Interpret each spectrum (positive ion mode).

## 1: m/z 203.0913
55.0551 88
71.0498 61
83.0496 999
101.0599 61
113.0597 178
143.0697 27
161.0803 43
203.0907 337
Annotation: Ion C9H15O5+, likely [M+H]+ of C9H14O5; structure open. Confidence 0.74. Retention time: 1061 s.
Possible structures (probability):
CC(=O)OCC12COC(C)(OC1)OC2 as [M+H]+ 0.14
[3-(acetyloxymethyl)oxetan-3-yl]methyl acetate, CC(=O)OCC1(COC(C)=O)COC1 as [M+H]+ 0.14
CC(=O)OCC(CO)(CO)COC(C)=O as [M+H-H2O]+ 0.10
none of these 0.62

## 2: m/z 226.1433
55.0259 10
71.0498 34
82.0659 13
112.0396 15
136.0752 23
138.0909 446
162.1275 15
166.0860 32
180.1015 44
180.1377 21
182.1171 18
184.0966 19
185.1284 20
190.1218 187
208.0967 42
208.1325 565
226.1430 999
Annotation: Assigned ions: 208.1325 C12H18NO2+, 190.1218 C12H16NO+, 180.1015 C10H14NO2+, 166.0860 C9H12NO2+, 138.0909 C8H12NO+, 71.0498 C4H7O+. Ion C12H20NO3+, likely [M+H]+ of C12H19NO3; structure open. Confidence 0.96. Retention time: 1061 s.

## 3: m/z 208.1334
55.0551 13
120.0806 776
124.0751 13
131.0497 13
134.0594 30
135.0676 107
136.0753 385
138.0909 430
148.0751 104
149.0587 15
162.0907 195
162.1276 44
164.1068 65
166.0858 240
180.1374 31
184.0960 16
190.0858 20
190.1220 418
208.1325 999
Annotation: Assigned ions: 190.1220 C12H16NO+, 166.0858 C9H12NO2+, 162.0907 C10H12NO+, 138.0909 C8H12NO+, 136.0753 C8H10NO+, 120.0806 C8H10N+. Composition C12H18NO2+; not identified further. Confidence 1.00. Retention time: 1061 s.

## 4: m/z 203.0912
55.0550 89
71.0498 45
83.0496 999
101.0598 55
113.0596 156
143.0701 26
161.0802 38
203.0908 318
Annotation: Assigned ions: 113.0596 C6H9O2+, 83.0496 C5H7O+, 55.0550 C4H7+. Ion C9H15O5+, likely [M+H]+ of C9H14O5; structure open. Confidence 0.74. Retention time: 1062 s.
Possible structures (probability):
CC(=O)OCC12COC(C)(OC1)OC2 as [M+H]+ 0.14
[3-(acetyloxymethyl)oxetan-3-yl]methyl acetate, CC(=O)OCC1(COC(C)=O)COC1 as [M+H]+ 0.14
CC(=O)OCC(CO)(CO)COC(C)=O as [M+H-H2O]+ 0.10
none of these 0.62

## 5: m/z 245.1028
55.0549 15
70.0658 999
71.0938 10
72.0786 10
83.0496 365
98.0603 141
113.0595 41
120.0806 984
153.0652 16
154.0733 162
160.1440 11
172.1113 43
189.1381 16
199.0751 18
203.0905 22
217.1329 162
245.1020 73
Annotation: Fragments: 120.0806 C8H10N+, 83.0496 C5H7O+, 70.0658 C4H8N+. Formula C12H12N4O2 ([M+H]+), rings plus double bonds: 9. No structure assigned. Retention time: 1062 s.

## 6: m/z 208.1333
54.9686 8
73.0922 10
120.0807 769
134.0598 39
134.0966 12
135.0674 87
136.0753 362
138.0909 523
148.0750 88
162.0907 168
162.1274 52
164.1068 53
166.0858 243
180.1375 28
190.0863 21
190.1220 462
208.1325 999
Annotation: Fragments: 138.0909 C8H12NO+, 120.0807 C8H10N+. Composition C12H18NO2+; not identified further. Confidence 1.00. Retention time: 1062 s.

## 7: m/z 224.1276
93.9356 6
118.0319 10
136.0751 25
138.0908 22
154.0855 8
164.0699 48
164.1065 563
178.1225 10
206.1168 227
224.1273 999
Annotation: Main product ions: 206.1168 C12H16NO2+, 164.1065 C10H14NO+, 164.0699 C9H10NO2+. Composition C12H18NO3+; not identified further. Confidence 1.00. Retention time: 1063 s.

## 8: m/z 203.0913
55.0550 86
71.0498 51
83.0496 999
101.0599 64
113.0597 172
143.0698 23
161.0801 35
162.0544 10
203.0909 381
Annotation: Main product ions: 113.0597 C6H9O2+, 83.0496 C5H7O+. Ion C9H15O5+, likely [M+H]+ of C9H14O5; structure open. Confidence 0.74. Retention time: 1064 s.
Possible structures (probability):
CC(=O)OCC12COC(C)(OC1)OC2 as [M+H]+ 0.14
[3-(acetyloxymethyl)oxetan-3-yl]methyl acetate, CC(=O)OCC1(COC(C)=O)COC1 as [M+H]+ 0.14
CC(=O)OCC(CO)(CO)COC(C)=O as [M+H-H2O]+ 0.10
none of these 0.62

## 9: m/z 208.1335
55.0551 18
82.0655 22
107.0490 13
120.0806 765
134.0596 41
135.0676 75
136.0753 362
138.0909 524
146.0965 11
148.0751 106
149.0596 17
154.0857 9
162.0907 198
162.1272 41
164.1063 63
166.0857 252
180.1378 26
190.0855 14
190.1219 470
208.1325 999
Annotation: Fragments: 190.1219 C12H16NO+, 138.0909 C8H12NO+, 136.0753 C8H10NO+, 120.0806 C8H10N+. Composition C12H18NO2+; not identified further. Confidence 1.00. Retention time: 1064 s.

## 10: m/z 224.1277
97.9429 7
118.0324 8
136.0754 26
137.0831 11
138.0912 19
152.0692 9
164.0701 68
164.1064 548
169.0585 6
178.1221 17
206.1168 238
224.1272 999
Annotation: Main product ions: 206.1168 C12H16NO2+, 164.1064 C10H14NO+. Composition C12H18NO3+; not identified further. Confidence 1.00. Retention time: 1064 s.

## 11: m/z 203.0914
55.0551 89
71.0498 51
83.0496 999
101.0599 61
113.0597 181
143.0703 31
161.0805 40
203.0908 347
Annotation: Peaks explained: 113.0597 C6H9O2+, 101.0599 C5H9O2+, 83.0496 C5H7O+, 55.0551 C4H7+. Composition C9H15O5+; not identified further. Confidence 1.00. Retention time: 1065 s.

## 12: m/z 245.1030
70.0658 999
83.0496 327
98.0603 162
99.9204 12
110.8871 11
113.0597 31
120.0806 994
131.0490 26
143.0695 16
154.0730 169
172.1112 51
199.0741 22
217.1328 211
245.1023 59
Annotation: Assigned ions: 120.0806 C8H10N+, 98.0603 C5H8NO+, 83.0496 C5H7O+, 70.0658 C4H8N+. Level 4: C12H12N4O2 | [M+H]+. Retention time: 1065 s.

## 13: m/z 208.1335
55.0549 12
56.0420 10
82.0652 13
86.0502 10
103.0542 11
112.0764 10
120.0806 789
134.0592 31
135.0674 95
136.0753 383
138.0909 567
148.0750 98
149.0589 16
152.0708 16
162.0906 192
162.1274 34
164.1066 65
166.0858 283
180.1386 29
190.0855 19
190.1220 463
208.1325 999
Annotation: Assigned ions: 190.1220 C12H16NO+, 138.0909 C8H12NO+, 136.0753 C8H10NO+, 120.0806 C8H10N+. Composition C12H18NO2+; not identified further. Confidence 1.00. Retention time: 1065 s.

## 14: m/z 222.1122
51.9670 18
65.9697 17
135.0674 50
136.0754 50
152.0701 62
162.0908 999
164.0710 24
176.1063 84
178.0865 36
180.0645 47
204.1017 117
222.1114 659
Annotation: Fragment formulas: 204.1017 C12H14NO2+, 176.1063 C11H14NO+, 162.0908 C10H12NO+. Ion C12H16NO3+, likely [M+H]+ of C12H15NO3; structure open. Confidence 0.97. Retention time: 1065 s.

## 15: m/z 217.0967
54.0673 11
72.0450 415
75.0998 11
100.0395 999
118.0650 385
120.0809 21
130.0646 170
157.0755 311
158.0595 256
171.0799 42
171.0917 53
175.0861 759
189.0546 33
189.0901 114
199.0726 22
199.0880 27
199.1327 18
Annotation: Main product ions: 175.0861 C10H11N2O+, 100.0395 C4H6NO2+. Composition C12H13N2O2+; not identified further. Class: Indoles and derivatives. Confidence 1.00. Retention time: 1066 s.

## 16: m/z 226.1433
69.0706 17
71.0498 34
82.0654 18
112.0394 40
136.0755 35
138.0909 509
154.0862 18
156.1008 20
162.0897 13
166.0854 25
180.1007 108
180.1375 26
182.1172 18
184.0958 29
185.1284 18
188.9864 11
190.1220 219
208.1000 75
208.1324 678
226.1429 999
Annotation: Assigned ions: 208.1324 C12H18NO2+, 190.1220 C12H16NO+, 180.1007 C10H14NO2+, 138.0909 C8H12NO+. Ion C12H20NO3+, likely [M+H]+ of C12H19NO3; structure open. Confidence 0.95. Retention time: 1066 s.

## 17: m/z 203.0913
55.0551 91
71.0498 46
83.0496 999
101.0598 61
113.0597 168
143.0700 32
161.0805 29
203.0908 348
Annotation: Assigned ions: 113.0597 C6H9O2+, 83.0496 C5H7O+, 55.0551 C4H7+. Composition C9H15O5+; not identified further. Class: Carboxylic acids and derivatives. Confidence 1.00. Retention time: 1066 s.

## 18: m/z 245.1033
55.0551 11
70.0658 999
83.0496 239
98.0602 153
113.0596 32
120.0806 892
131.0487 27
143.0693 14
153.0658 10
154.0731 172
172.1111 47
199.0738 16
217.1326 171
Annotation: Main product ions: 120.0806 C8H10N+, 98.0602 C5H8NO+, 83.0496 C5H7O+, 70.0658 C4H8N+. Formula only (level 4): C12H12N4O2, [M+H]+. Retention time: 1066 s.

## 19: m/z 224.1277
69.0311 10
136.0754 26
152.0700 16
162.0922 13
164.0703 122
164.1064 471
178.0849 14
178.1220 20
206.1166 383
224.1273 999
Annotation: Peaks explained: 206.1166 C12H16NO2+, 178.1220 C11H16NO+, 164.1064 C10H14NO+, 164.0703 C9H10NO2+, 136.0754 C8H10NO+. Composition C12H18NO3+; not identified further. Confidence 1.00. Retention time: 1066 s.

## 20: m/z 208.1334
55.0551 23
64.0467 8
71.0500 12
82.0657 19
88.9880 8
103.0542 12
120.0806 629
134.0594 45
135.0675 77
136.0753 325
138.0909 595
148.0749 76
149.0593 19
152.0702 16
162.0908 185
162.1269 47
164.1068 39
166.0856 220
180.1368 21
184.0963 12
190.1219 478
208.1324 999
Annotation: Peaks explained: 190.1219 C12H16NO+, 138.0909 C8H12NO+, 136.0753 C8H10NO+, 120.0806 C8H10N+. Composition C12H18NO2+; not identified further. Confidence 1.00. Retention time: 1066 s.

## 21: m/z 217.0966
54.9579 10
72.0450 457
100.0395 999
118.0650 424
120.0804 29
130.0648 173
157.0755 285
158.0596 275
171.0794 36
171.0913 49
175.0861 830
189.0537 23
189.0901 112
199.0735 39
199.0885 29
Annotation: Fragment formulas: 175.0861 C10H11N2O+, 118.0650 C8H8N+, 100.0395 C4H6NO2+, 72.0450 C3H6NO+. Composition C12H13N2O2+; not identified further. Confidence 1.00. Retention time: 1067 s.

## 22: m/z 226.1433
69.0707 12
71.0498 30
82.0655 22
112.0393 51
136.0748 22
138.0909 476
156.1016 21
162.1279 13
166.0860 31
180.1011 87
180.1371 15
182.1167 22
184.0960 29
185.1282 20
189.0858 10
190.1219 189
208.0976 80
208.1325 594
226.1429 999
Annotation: Fragment formulas: 208.1325 C12H18NO2+, 138.0909 C8H12NO+. Ion C12H20NO3+, likely [M+H]+ of C12H19NO3; structure open. Confidence 0.95. Retention time: 1067 s.

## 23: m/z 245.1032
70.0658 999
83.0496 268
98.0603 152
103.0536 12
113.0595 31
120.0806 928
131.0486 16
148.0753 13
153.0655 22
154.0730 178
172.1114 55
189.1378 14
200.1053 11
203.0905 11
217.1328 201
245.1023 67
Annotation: Fragment formulas: 120.0806 C8H10N+, 70.0658 C4H8N+. Best formula C12H12N4O2 as [M+H]+; not identified further. Retention time: 1067 s.

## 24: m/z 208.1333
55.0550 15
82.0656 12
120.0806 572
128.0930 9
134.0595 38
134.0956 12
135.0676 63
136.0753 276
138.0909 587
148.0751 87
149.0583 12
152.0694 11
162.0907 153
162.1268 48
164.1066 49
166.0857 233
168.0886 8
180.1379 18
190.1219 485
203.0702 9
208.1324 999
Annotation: Fragments: 190.1219 C12H16NO+, 138.0909 C8H12NO+, 120.0806 C8H10N+. Composition C12H18NO2+; not identified further. Confidence 1.00. Retention time: 1067 s.

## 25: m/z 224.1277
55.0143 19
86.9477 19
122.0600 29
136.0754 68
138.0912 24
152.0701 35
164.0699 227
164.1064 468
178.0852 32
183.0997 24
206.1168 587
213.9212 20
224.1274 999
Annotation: Assigned ions: 206.1168 C12H16NO2+, 178.0852 C10H12NO2+, 164.1064 C10H14NO+, 164.0699 C9H10NO2+, 152.0701 C8H10NO2+, 136.0754 C8H10NO+. Composition C12H18NO3+; not identified further. Confidence 1.00. Retention time: 1068 s.

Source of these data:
Source: Streptomyces coelicolor
MS platform: Diones UltiMate 3000
Preparation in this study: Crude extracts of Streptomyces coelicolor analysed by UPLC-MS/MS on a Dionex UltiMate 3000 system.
Project: Streptomyces data August 2019
MassIVE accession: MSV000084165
